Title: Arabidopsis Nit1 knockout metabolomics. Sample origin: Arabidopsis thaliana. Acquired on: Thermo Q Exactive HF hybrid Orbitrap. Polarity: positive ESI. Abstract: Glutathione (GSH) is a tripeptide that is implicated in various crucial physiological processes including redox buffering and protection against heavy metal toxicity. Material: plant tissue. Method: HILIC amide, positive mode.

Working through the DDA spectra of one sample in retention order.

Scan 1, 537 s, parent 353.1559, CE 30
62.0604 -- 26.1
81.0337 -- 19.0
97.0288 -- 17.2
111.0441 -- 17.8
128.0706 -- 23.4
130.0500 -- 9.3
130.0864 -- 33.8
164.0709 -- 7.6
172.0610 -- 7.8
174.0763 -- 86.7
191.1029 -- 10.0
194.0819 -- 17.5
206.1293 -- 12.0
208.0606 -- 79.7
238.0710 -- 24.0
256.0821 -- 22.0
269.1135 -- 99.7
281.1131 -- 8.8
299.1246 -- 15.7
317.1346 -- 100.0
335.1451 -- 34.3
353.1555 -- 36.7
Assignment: Likely formula C13H24N2O9 ([M+H]+, ion C13H25N2O9+). Likely class: Carboxylic acids and derivatives.
Peaks:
- 62.0604 = C2H8NO+
- 81.0337 = C5H5O+
- 97.0288 = C5H5O2+
- 111.0441 = C6H7O2+
- 128.0706 = C6H10NO2+
- 130.0500 = C5H8NO3+
- 130.0864 = C6H12NO2+
- 164.0709 = C9H10NO2+
- 172.0610 = C7H10NO4+
- 174.0763 = C7H12NO4+
- 191.1029 = C7H15N2O4+
- 194.0819 = C10H12NO3+
- 208.0606 = C10H10NO4+
- 238.0710 = C11H12NO5+
- 256.0821 = C11H14NO6+
- 269.1135 = C12H17N2O5+
- 281.1131 = C13H17N2O5+
- 299.1246 = C13H19N2O6+
- 317.1346 = C13H21N2O7+
- 335.1451 = C13H23N2O8+
- 353.1555 = precursor

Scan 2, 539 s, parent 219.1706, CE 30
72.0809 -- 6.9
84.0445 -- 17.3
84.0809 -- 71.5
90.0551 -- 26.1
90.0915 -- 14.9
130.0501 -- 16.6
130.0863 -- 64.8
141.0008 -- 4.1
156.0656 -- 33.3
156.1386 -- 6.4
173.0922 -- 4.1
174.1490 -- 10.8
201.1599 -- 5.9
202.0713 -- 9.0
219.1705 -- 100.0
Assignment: Likely formula C10H22N2O3 ([M+H]+, ion C10H23N2O3+). Likely class: Carboxylic acids and derivatives.
Peaks:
- 72.0809 = C4H10N+
- 84.0445 = C4H6NO+
- 84.0809 = C5H10N+
- 90.0551 = C3H8NO2+
- 90.0915 = C4H12NO+
- 130.0863 = C6H12NO2+
- 156.1386 = C9H18NO+
- 174.1490 = C9H20NO2+
- 201.1599 = C10H21N2O2+
- 219.1705 = precursor
Ranked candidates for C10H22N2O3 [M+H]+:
- 6% CCC(O)CNCCCCC(N)C(=O)O (in silico)
- 4% 6-amino-2-(4-hydroxybutylamino)hexanoic acid, NCCCCC(NCCCCO)C(=O)O
- 4% 6-amino-2-(2-hydroxybutylamino)hexanoic acid, CCC(O)CNC(CCCCN)C(=O)O
- 3% CC(O)C(C)NCCCCC(N)C(=O)O (in silico)
- 3% NC(CCCCNCCCCO)C(=O)O (in silico)
- 80% none of these

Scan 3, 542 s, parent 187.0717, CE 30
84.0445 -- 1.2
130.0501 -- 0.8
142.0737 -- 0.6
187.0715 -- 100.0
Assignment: Composition C7H11N2O4+; not identified further.
Peaks:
- 84.0445 = C4H6NO+
- 130.0501 = C5H8NO3+
- 187.0715 = precursor

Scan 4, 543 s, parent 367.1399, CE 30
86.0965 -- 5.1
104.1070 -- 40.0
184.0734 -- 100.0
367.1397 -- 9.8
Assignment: Composition C10H29N2O8P2+; not identified further. This ion alone may not settle the call.
Peaks:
- 86.0965 = C5H12N+
- 104.1070 = C5H14NO+
- 184.0734 = C5H15NO4P+
- 367.1397 = precursor

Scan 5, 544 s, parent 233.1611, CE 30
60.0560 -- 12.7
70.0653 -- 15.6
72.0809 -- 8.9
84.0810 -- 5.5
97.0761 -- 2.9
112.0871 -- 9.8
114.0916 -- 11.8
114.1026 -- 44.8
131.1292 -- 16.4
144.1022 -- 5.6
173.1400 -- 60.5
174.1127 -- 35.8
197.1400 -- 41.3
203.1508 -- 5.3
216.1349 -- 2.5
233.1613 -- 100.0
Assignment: Likely formula C9H20N4O3 ([M+H]+, ion C9H21N4O3+).
Peaks:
- 70.0653 = C4H8N+
- 72.0809 = C4H10N+
- 84.0810 = C5H10N+
- 97.0761 = C5H9N2+
- 112.0871 = C5H10N3+
- 114.0916 = C6H12NO+
- 114.1026 = C5H12N3+
- 131.1292 = C5H15N4+
- 144.1022 = C7H14NO2+
- 173.1400 = C7H17N4O+
- 174.1127 = C8H16NO3+
- 197.1400 = C9H17N4O+
- 203.1508 = C8H19N4O2+
- 216.1349 = C9H18N3O3+
- 233.1613 = precursor
Ranked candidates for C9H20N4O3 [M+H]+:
- 21% N=C(N)NCCCCNC(=O)CC(O)CO (in silico)
- 79% none of these

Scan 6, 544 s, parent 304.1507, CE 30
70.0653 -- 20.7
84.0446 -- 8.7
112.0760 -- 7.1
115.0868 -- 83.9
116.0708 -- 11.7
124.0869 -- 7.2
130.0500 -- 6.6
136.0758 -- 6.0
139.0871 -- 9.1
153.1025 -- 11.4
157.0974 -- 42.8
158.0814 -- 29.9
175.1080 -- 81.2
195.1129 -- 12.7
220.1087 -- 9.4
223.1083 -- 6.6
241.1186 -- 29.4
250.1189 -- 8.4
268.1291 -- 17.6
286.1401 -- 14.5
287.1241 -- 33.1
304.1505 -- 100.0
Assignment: Likely formula C12H21N3O6 ([M+H]+, ion C12H22N3O6+). Likely class: Carboxylic acids and derivatives.
Peaks:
- 70.0653 = C4H8N+
- 84.0446 = C4H6NO+
- 112.0760 = C6H10NO+
- 115.0868 = C5H11N2O+
- 116.0708 = C5H10NO2+
- 124.0869 = C6H10N3+
- 130.0500 = C5H8NO3+
- 136.0758 = C8H10NO+
- 139.0871 = C7H11N2O+
- 153.1025 = C8H13N2O+
- 157.0974 = C7H13N2O2+
- 158.0814 = C7H12NO3+
- 175.1080 = C7H15N2O3+
- 195.1129 = C10H15N2O2+
- 220.1087 = C11H14N3O2+
- 223.1083 = C11H15N2O3+
- 241.1186 = C11H17N2O4+
- 250.1189 = C12H16N3O3+
- 268.1291 = C12H18N3O4+
- 286.1401 = C12H20N3O5+
- 287.1241 = C12H19N2O6+
- 304.1505 = precursor
Ranked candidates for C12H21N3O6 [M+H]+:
- 13% CC(=O)NC(CCCNC(=O)CCC(N)C(=O)O)C(=O)O (in silico)
- 10% N5-Acetyl-N2-gamma-L-glutamyl-L-ornithine, CC(=O)NCCCC(NC(=O)CCC(N)C(=O)O)C(=O)O
- 77% none of these

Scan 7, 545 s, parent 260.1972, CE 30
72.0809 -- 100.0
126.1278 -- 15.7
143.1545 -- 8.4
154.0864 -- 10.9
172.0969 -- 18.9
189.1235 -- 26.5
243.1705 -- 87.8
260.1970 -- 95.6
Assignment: Likely formula C12H25N3O3 ([M+H]+, ion C12H26N3O3+).
Peaks:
- 72.0809 = C4H10N+
- 126.1278 = C8H16N+
- 143.1545 = C8H19N2+
- 172.0969 = C8H14NO3+
- 189.1235 = C8H17N2O3+
- 243.1705 = C12H23N2O3+
- 260.1970 = precursor
Ranked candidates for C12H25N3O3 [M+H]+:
- 22% NCCCCNCCCCNC(=O)CCC(=O)O (in silico)
- 78% none of these

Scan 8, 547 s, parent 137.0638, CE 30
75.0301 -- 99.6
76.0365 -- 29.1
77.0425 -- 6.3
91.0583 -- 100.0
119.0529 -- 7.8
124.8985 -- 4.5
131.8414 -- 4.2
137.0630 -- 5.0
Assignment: Not annotated.
